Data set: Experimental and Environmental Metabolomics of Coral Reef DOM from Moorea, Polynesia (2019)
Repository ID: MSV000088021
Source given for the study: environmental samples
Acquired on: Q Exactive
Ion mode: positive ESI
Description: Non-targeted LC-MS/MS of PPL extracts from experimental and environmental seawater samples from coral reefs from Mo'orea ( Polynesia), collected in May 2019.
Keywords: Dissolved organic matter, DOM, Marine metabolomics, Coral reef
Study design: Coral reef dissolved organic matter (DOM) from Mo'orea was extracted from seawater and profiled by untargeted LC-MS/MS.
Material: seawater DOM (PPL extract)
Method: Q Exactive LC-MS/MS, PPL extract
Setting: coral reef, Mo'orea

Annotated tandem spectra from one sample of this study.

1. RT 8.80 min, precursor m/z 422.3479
422.348:100[C22H48NO6+ (precursor)] 242.248:24[C15H32NO+] 374.327:10[C21H44NO4+ (CH4O2 lost)] 88.076:10[C4H10NO+] 148.112:8[C10H14N+] 89.060:5 104.071:4[C4H10NO2+] 86.060:4[C4H8NO+] 100.076:3[C5H10NO+] 254.248:2
Annotation: Ion formula probably C22H48NO6+. Confidence 0.56.

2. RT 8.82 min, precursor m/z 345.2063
345.206:100[C21H29O4+ (precursor)] 165.091:84[C10H13O2+] 81.070:23[C6H9+] 105.070:22[C8H9+] 327.196:21[C21H27O3+ (H2O lost)] 162.995:19 137.096:18[C9H13O+] 327.159:18 95.086:18[C7H11+] 109.101:18[C8H13+]
Annotation: Composition C21H29O4+; not identified further. Confidence 1.00.

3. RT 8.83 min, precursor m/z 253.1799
121.065:100[C8H9O+] 217.159:84[C15H21O+ (2 H2O lost)] 235.170:71[C15H23O2+ (H2O lost)] 175.148:54[C13H19+ (C2H6O3 lost)] 133.101:41[C10H13+] 133.065:39[C9H9O+] 161.060:37 119.086:33[C9H11+] 95.086:32[C7H11+] 121.101:32[C9H13+]
Annotation: Likely formula C15H24O3 ([M+H]+, ion C15H25O3+). Confidence 0.99.

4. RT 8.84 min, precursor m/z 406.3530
406.353:100[C22H48NO5+ (precursor)] 256.264:79[C16H34NO+] 388.342:12[C22H46NO4+ (H2O lost)] 88.076:9[C4H10NO+] 102.091:8[C5H12NO+] 84.081:6[C5H10N+] 300.290:3[C18H38NO2+] 371.183:3 389.196:3
Annotation: Composition C22H48NO5+; not identified further. Confidence 1.00.

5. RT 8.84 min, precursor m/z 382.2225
129.070:100[C10H9+] 117.091:34[C6H13O2+] 157.101:29[C12H13+] 101.060:26[C5H9O2+] 185.096:22[C13H13O+] 203.107:20[C13H15O2+] 319.191:18[C19H27O4+ (CH5NO2 lost)] 275.128:13 135.102:8[C6H15O3+] 229.123:7
Annotation: Likely formula C20H28O6 ([M+NH4]+, ion C20H32NO6+). Confidence 0.99.
